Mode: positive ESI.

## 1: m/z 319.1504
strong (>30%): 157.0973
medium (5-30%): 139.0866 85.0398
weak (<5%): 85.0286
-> Ion formula probably C13H23N2O7+. Retention 0.5 min.
Assigned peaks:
- 157.0973 = C7H13N2O2+
- 139.0866 = C7H11N2O+
- 85.0398 = C3H5N2O+
- 85.0286 = C4H5O2+

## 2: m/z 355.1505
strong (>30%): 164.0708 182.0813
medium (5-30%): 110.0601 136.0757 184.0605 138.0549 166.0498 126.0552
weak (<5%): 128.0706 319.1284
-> Ion formula probably C16H23N2O7+. Another ion of the same compound would help confirm this. Retention 0.5 min.
Assigned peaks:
- 184.0605 = C8H10NO4+
- 182.0813 = C9H12NO3+
- 166.0498 = C8H8NO3+
- 164.0708 = C9H10NO2+
- 138.0549 = C7H8NO2+
- 136.0757 = C8H10NO+
- 126.0552 = C6H8NO2+
- 110.0601 = C6H8NO+

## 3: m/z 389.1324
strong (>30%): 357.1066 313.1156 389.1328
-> C17H22N2NaO7+; most likely C17H22N2O7 as [M+Na]+. No structure assigned. Another ion of the same compound would help confirm this. Retention 1.8 min.
Assigned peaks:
- 389.1328 = precursor
- 357.1066 = C16H18N2NaO6+ loss of CH4O
- 313.1156 = C15H18N2NaO4+ loss of C2H4O3

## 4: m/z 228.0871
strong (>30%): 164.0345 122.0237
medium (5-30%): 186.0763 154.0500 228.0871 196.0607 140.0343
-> C10H14NO5+; most likely C10H13NO5 as [M+H]+. No structure assigned. Retention 1.9 min.
Assigned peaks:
- 228.0871 = precursor
- 196.0607 = C9H10NO4+ loss of CH4O
- 186.0763 = C8H12NO4+ loss of C2H2O
- 164.0345 = C8H6NO3+ loss of C2H8O2
- 154.0500 = C7H8NO3+ loss of C3H6O2
- 140.0343 = C6H6NO3+ loss of C4H8O2
- 122.0237 = C6H4NO2+

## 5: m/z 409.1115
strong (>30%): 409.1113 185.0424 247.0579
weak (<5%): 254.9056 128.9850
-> C17H22NaO10+; most likely C17H22O10 as [M+Na]+. No structure assigned. Retention 2.0 min.
Assigned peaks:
- 409.1113 = precursor
- 247.0579 = C11H12NaO5+
- 185.0424 = C6H10NaO5+

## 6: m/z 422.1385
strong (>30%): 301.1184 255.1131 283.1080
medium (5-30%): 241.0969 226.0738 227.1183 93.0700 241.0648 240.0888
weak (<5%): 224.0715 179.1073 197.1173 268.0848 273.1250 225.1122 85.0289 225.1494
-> The ion is C19H24N3O6S+. Likely class: Carboxylic acids and derivatives. Retention 2.0 min.
Assigned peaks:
- 301.1184 = C16H17N2O4+
- 283.1080 = C16H15N2O3+
- 255.1131 = C15H15N2O2+
- 241.0969 = C14H13N2O2+
- 227.1183 = C14H15N2O+
- 197.1173 = C11H17O3+
- 179.1073 = C11H15O2+
- 93.0700 = C7H9+

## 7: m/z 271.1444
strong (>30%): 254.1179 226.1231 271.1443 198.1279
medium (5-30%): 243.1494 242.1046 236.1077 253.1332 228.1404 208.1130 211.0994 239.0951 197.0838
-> C16H19N2O2+; most likely C16H18N2O2 as [M+H]+. No structure assigned. Retention 2.1 min.
Assigned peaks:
- 271.1443 = precursor
- 254.1179 = C16H16NO2+ loss of NH3
- 253.1332 = C16H17N2O+ loss of H2O
- 243.1494 = C15H19N2O+ loss of CO
- 242.1046 = C14H14N2O2+•
- 236.1077 = C16H14NO+ loss of H2O + NH3
- 226.1231 = C15H16NO+ loss of CH3NO
- 208.1130 = C15H14N+ loss of CH5NO2
- 198.1279 = C14H16N+ loss of C2H3NO2

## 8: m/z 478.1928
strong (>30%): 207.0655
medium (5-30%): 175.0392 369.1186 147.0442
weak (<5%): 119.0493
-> Formula only (level 4): C20H28O12, [M+NH4]+. Retention 2.2 min.
Assigned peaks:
- 369.1186 = C17H21O9+
- 207.0655 = C11H11O4+
- 175.0392 = C10H7O3+
- 147.0442 = C9H7O2+

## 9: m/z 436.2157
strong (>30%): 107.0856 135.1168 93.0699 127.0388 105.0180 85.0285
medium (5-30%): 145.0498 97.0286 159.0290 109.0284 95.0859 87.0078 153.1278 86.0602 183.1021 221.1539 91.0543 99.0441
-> C19H34NO10+; most likely C19H30O10 as [M+NH4]+. No structure assigned. Retention 2.5 min.
Assigned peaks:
- 221.1539 = C14H21O2+
- 183.1021 = C10H15O3+
- 159.0290 = C6H7O5+
- 153.1278 = C10H17O+
- 145.0498 = C6H9O4+
- 135.1168 = C10H15+
- 127.0388 = C6H7O3+
- 109.0284 = C6H5O2+
- 107.0856 = C8H11+
- 105.0180 = C3H5O4+
- 99.0441 = C5H7O2+
- 97.0286 = C5H5O2+
- 95.0859 = C7H11+
- 93.0699 = C7H9+
- 91.0543 = C7H7+
- 87.0078 = C3H3O3+
- 85.0285 = C4H5O2+
Chance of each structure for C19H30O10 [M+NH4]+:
- 11% CC(C)C1=CC(OC2OC(COC(=O)CC(=O)O)C(O)C(O)C2O)C(C)(O)CC1
- 4% CC(C)C1=C(OC2OC(COC(=O)CC(=O)O)C(O)C(O)C2O)CC(C)(O)CC1
- 85% other

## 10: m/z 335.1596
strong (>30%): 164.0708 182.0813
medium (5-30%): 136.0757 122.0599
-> The ion is C17H23N2O5+. Retention 2.8 min.
Assigned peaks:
- 182.0813 = C9H12NO3+
- 164.0708 = C9H10NO2+
- 136.0757 = C8H10NO+
- 122.0599 = C7H8NO+
Chance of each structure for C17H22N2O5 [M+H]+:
- 34% CC(=O)c1c(C)[nH]c(C(=O)N2CC3COCCC3(C(=O)O)C2)c1C
- 66% other

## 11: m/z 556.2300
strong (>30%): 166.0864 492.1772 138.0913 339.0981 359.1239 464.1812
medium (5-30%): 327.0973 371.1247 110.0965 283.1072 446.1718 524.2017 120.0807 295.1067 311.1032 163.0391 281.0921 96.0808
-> C28H34N3O9+; most likely C28H33N3O9 as [M+H]+. No structure assigned. Likely class: Tetrapyrroles and derivatives. Retention 2.9 min.
Assigned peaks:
- 524.2017 = C27H30N3O8+ loss of CH4O
- 492.1772 = C26H26N3O7+ loss of C2H8O2
- 464.1812 = C25H26N3O6+ loss of C3H8O3
- 446.1718 = C25H24N3O5+
- 371.1247 = C19H19N2O6+
- 359.1239 = C18H19N2O6+
- 339.0981 = C18H15N2O5+
- 327.0973 = C17H15N2O5+
- 311.1032 = C17H15N2O4+
- 283.1072 = C16H15N2O3+
- 281.0921 = C16H13N2O3+
- 166.0864 = C9H12NO2+
- 163.0391 = C9H7O3+
- 138.0913 = C8H12NO+
- 120.0807 = C8H10N+
- 110.0965 = C7H12N+
- 96.0808 = C6H10N+

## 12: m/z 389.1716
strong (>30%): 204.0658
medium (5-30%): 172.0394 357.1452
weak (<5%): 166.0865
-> C20H25N2O6+; most likely C20H24N2O6 as [M+H]+. No structure assigned. Retention 3.0 min.
Assigned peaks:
- 357.1452 = C19H21N2O5+ loss of CH4O
- 204.0658 = C11H10NO3+
- 172.0394 = C10H6NO2+

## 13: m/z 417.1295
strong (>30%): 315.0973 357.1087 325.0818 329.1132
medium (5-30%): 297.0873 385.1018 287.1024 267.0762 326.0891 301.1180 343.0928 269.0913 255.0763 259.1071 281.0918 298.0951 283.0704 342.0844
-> C20H21N2O8+; most likely C20H20N2O8 as [M+H]+. No structure assigned. Retention 3.0 min.
Assigned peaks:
- 385.1018 = C19H17N2O7+ loss of CH4O
- 357.1087 = C18H17N2O6+ loss of C2H4O2
- 343.0928 = C17H15N2O6+ loss of C3H6O2
- 329.1132 = C17H17N2O5+ loss of C3H4O3
- 326.0891 = C17H14N2O5+•
- 325.0818 = C17H13N2O5+ loss of C3H8O3
- 315.0973 = C16H15N2O5+
- 301.1180 = C16H17N2O4+
- 297.0873 = C16H13N2O4+
- 287.1024 = C15H15N2O4+
- 283.0704 = C15H11N2O4+
- 281.0918 = C16H13N2O3+
- 269.0913 = C15H13N2O3+
- 267.0762 = C15H11N2O3+
- 259.1071 = C14H15N2O3+
- 255.0763 = C14H11N2O3+

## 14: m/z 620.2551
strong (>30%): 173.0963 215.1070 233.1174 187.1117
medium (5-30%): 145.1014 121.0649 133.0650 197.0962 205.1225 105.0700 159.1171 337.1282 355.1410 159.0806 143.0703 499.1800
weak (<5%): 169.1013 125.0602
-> C27H42NO15+; most likely C27H38O15 as [M+NH4]+. No structure assigned. Retention 3.2 min.
Assigned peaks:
- 499.1800 = C23H31O12+
- 337.1282 = C17H21O7+
- 233.1174 = C14H17O3+
- 215.1070 = C14H15O2+
- 205.1225 = C13H17O2+
- 197.0962 = C14H13O+
- 187.1117 = C13H15O+
- 173.0963 = C12H13O+
- 159.1171 = C12H15+
- 159.0806 = C11H11O+
- 145.1014 = C11H13+
- 143.0703 = C7H11O3+
- 133.0650 = C9H9O+
- 121.0649 = C8H9O+
- 105.0700 = C8H9+

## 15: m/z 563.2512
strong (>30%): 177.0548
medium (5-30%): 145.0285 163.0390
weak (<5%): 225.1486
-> The ion is C29H39O11+. Retention 3.2 min.
Assigned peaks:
- 225.1486 = C13H21O3+
- 177.0548 = C10H9O3+
- 163.0390 = C9H7O3+
- 145.0285 = C9H5O2+

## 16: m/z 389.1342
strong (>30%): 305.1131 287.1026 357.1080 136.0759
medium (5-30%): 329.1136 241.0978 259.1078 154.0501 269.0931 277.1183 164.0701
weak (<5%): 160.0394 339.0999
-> C19H21N2O7+; most likely C19H20N2O7 as [M+H]+. No structure assigned. Retention 3.3 min.
Assigned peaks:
- 357.1080 = C18H17N2O6+ loss of CH4O
- 329.1136 = C17H17N2O5+ loss of C2H4O2
- 305.1131 = C15H17N2O5+ loss of C4H4O2
- 287.1026 = C15H15N2O4+
- 277.1183 = C14H17N2O4+
- 269.0931 = C15H13N2O3+
- 259.1078 = C14H15N2O3+
- 241.0978 = C14H13N2O2+
- 164.0701 = C9H10NO2+
- 154.0501 = C7H8NO3+
- 136.0759 = C8H10NO+

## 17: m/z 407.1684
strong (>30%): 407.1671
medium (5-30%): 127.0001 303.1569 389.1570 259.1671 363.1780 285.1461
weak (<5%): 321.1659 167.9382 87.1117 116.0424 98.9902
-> C19H28NaO8+; most likely C19H28O8 as [M+Na]+. No structure assigned. Retention 3.3 min.
Assigned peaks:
- 407.1671 = precursor
- 389.1570 = C19H26NaO7+ loss of H2O
- 363.1780 = C18H28NaO6+ loss of CO2
- 303.1569 = C16H24NaO4+
- 285.1461 = C16H22NaO3+
- 259.1671 = C15H24NaO2+
- 127.0001 = C3H4NaO4+

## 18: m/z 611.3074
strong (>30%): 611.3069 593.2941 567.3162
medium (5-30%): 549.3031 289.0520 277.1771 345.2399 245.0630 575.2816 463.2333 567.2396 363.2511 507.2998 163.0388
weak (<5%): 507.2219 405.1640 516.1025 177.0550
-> C29H48NaO12+; most likely C29H48O12 as [M+Na]+. No structure assigned. Likely class: Prenol lipids. Retention 3.4 min.
Assigned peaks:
- 611.3069 = precursor
- 593.2941 = C29H46NaO11+ loss of H2O
- 567.3162 = C28H48NaO10+ loss of CO2
- 567.2396 = C26H40NaO12+ loss of C3H8
- 549.3031 = C28H46NaO9+ loss of CH2O3
- 363.2511 = C20H36NaO4+
- 345.2399 = C20H34NaO3+
- 289.0520 = C9H14NaO9+
- 277.1771 = C15H26NaO3+
- 245.0630 = C8H14NaO7+
- 177.0550 = C10H9O3+
- 163.0388 = C9H7O3+

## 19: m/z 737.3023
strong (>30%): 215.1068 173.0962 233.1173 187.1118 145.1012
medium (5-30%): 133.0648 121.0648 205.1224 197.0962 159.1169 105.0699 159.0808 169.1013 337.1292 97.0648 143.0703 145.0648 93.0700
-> Level 4: C36H48O16 | [M+H]+. Retention 3.5 min.
Assigned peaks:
- 337.1292 = C17H21O7+
- 233.1173 = C14H17O3+
- 215.1068 = C14H15O2+
- 205.1224 = C13H17O2+
- 197.0962 = C14H13O+
- 187.1118 = C13H15O+
- 173.0962 = C12H13O+
- 169.1013 = C13H13+
- 159.1169 = C12H15+
- 159.0808 = C11H11O+
- 145.1012 = C11H13+
- 145.0648 = C10H9O+
- 143.0703 = C7H11O3+
- 133.0648 = C9H9O+
- 121.0648 = C8H9O+
- 105.0699 = C8H9+
- 97.0648 = C6H9O+
- 93.0700 = C7H9+

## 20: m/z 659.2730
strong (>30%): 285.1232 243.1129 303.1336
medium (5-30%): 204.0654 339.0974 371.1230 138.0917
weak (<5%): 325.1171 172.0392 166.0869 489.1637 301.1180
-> C35H39N4O9+; most likely C35H38N4O9 as [M+H]+. No structure assigned. Retention 3.5 min.
Assigned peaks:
- 371.1230 = C19H19N2O6+
- 339.0974 = C18H15N2O5+
- 303.1336 = C16H19N2O4+
- 285.1232 = C16H17N2O3+
- 243.1129 = C14H15N2O2+
- 204.0654 = C11H10NO3+
- 172.0392 = C10H6NO2+
- 166.0869 = C9H12NO2+
- 138.0917 = C8H12NO+
Chance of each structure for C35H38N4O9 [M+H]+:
- 20% COC(=O)C1C(=O)c2c([nH]c(Cc3[nH]c(C=O)c(C)c3CCO)c2C)C1c1[nH]c(C=C2NC(=O)C(C3CO3)=C2C)c(C)c1CCC(=O)O (in silico)
- 80% other

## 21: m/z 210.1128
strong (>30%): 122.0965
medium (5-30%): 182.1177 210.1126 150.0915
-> C11H16NO3+; most likely C11H15NO3 as [M+H]+. No structure assigned. Retention 3.6 min.
Assigned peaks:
- 210.1126 = precursor
- 182.1177 = C10H16NO2+ loss of CO
- 150.0915 = C9H12NO+ loss of C2H4O2
- 122.0965 = C8H12N+ loss of C3H4O3
Chance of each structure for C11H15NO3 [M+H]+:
- 11% methyl 2-(3-formyl-2,5-dimethylpyrrol-1-yl)propanoate, COC(=O)C(C)n1c(C)cc(C=O)c1C
- 3% 2-(5-formyl-2,4-dimethyl-1H-pyrrol-3-yl)ethyl acetate, CC(=O)OCCc1c(C)[nH]c(C=O)c1C
- 86% other

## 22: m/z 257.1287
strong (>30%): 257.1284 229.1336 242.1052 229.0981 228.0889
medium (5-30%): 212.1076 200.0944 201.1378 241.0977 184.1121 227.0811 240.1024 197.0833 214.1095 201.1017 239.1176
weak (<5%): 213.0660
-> The ion is C15H17N2O2+. Retention 3.6 min.
Assigned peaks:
- 257.1284 = precursor
- 242.1052 = C14H14N2O2+•
- 241.0977 = C14H13N2O2+ loss of CH4
- 240.1024 = C15H14NO2+ loss of NH3
- 239.1176 = C15H15N2O+ loss of H2O
- 229.1336 = C14H17N2O+ loss of CO
- 229.0981 = C13H13N2O2+ loss of C2H4
- 228.0889 = C13H12N2O2+•
- 227.0811 = C13H11N2O2+ loss of C2H6
- 213.0660 = C12H9N2O2+ loss of C3H8
- 212.1076 = C14H14NO+ loss of CH3NO
- 201.1378 = C13H17N2+ loss of C2O2
- 201.1017 = C12H13N2O+ loss of C3H4O
- 200.0944 = C12H12N2O+•
- 184.1121 = C13H14N+ loss of C2H3NO2

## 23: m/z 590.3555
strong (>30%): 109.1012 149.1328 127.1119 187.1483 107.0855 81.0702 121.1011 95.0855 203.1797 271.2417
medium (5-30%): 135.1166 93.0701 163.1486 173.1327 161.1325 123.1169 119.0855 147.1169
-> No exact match. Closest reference: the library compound, C=C1C(OC2OC(CO)C(O)C(O)C2O)CC2C(C)(C)C(O)CCC2(C)C1CCC(C)=CCOC(=O)CC(=O)O ([M+NH4]+ 588.3378), shifted by +2.0157 (+H2). Formula C29H48O11, [M+NH4]+. The scaffold is a hypothesis. Retention 4.0 min.
Assigned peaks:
- 271.2417 = C20H31+
- 203.1797 = C15H23+
- 187.1483 = C14H19+
- 173.1327 = C13H17+
- 163.1486 = C12H19+
- 161.1325 = C12H17+
- 149.1328 = C11H17+
- 147.1169 = C11H15+
- 135.1166 = C10H15+
- 123.1169 = C9H15+
- 121.1011 = C9H13+
- 119.0855 = C9H11+
- 109.1012 = C8H13+
- 107.0855 = C8H11+
- 95.0855 = C7H11+
- 93.0701 = C7H9+
- 81.0702 = C6H9+

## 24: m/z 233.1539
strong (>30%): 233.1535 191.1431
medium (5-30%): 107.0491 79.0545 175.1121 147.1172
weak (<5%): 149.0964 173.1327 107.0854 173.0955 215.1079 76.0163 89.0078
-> The ion is C15H21O2+. Retention 4.1 min.
Assigned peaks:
- 233.1535 = precursor
- 191.1431 = C13H19O+ loss of C2H2O
- 175.1121 = C12H15O+ loss of C3H6O
- 173.1327 = C13H17+ loss of C2H4O2
- 173.0955 = C12H13O+ loss of C3H8O
- 149.0964 = C10H13O+ loss of C5H8O
- 147.1172 = C11H15+ loss of C4H6O2
- 107.0854 = C8H11+
- 107.0491 = C7H7O+
- 79.0545 = C6H7+

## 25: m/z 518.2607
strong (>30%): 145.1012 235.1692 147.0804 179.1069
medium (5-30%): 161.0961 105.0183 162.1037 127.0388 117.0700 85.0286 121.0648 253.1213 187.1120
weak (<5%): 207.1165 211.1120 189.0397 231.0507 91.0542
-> C24H40NO11+; most likely C24H36O11 as [M+NH4]+. No structure assigned. Retention 4.2 min.
Assigned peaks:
- 235.1692 = C15H23O2+
- 187.1120 = C13H15O+
- 179.1069 = C11H15O2+
- 162.1037 = C11H14O+•
- 161.0961 = C11H13O+
- 147.0804 = C10H11O+
- 145.1012 = C11H13+
- 127.0388 = C6H7O3+
- 121.0648 = C8H9O+
- 117.0700 = C9H9+
- 105.0183 = C3H5O4+
- 85.0286 = C4H5O2+

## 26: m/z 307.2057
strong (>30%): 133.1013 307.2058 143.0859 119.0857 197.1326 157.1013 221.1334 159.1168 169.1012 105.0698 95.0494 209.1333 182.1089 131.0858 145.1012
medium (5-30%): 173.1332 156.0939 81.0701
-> Ion formula probably C22H27O+. Retention 4.6 min.
Assigned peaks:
- 307.2058 = precursor
- 221.1334 = C17H17+ loss of C5H10O
- 209.1333 = C16H17+ loss of C6H10O
- 197.1326 = C15H17+
- 182.1089 = C14H14+•
- 173.1332 = C13H17+
- 169.1012 = C13H13+
- 159.1168 = C12H15+
- 157.1013 = C12H13+
- 156.0939 = C12H12+•
- 145.1012 = C11H13+
- 143.0859 = C11H11+
- 133.1013 = C10H13+
- 131.0858 = C10H11+
- 119.0857 = C9H11+
- 105.0698 = C8H9+
- 95.0494 = C6H7O+
- 81.0701 = C6H9+

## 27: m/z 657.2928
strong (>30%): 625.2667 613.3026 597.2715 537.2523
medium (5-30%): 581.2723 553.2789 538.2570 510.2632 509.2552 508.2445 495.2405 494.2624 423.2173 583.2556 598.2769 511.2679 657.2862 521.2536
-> C36H41N4O8+; most likely C36H40N4O8 as [M+H]+. No structure assigned. Likely class: Tetrapyrroles and derivatives. Retention 5.8 min.
Assigned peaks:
- 657.2862 = precursor
- 625.2667 = C35H37N4O7+ loss of CH4O
- 613.3026 = C35H41N4O6+ loss of CO2
- 597.2715 = C34H37N4O6+ loss of C2H4O2
- 583.2556 = C33H35N4O6+ loss of C3H6O2
- 510.2632 = C33H36NO4+
- 508.2445 = C28H34N3O6+
- 495.2405 = C30H31N4O3+

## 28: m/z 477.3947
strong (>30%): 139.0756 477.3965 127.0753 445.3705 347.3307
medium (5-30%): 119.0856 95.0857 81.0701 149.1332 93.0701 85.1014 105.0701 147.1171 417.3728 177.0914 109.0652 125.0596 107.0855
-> The ion is C30H53O4+. Retention 6.0 min.
Assigned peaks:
- 477.3965 = precursor
- 417.3728 = C28H49O2+ loss of C2H4O2
- 347.3307 = C24H43O+
- 177.0914 = C11H13O2+
- 149.1332 = C11H17+
- 147.1171 = C11H15+
- 139.0756 = C8H11O2+
- 127.0753 = C7H11O2+
- 125.0596 = C7H9O2+
- 119.0856 = C9H11+
- 109.0652 = C7H9O+
- 107.0855 = C8H11+
- 105.0701 = C8H9+
- 95.0857 = C7H11+
- 93.0701 = C7H9+
- 85.1014 = C6H13+
- 81.0701 = C6H9+

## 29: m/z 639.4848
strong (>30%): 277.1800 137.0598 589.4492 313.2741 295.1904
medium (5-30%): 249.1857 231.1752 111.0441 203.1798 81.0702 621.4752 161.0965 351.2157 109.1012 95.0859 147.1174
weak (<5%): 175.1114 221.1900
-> The ion is C37H67O8+. Another ion of the same compound would help confirm this. Retention 6.2 min.
Assigned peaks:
- 621.4752 = C37H65O7+ loss of H2O
- 589.4492 = C36H61O6+ loss of CH6O2
- 351.2157 = C20H31O5+
- 313.2741 = C19H37O3+
- 295.1904 = C17H27O4+
- 277.1800 = C17H25O3+
- 249.1857 = C16H25O2+
- 231.1752 = C16H23O+
- 203.1798 = C15H23+
- 161.0965 = C11H13O+
- 147.1174 = C11H15+
- 137.0598 = C8H9O2+
- 111.0441 = C6H7O2+
- 109.1012 = C8H13+
- 95.0859 = C7H11+
- 81.0702 = C6H9+

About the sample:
Source: Cucumis melo
Mass spectrometer: Q Exactive
Run details: treatment: Pseudomonas 3610; material: leaf 4
Study: bacterized plants
MassIVE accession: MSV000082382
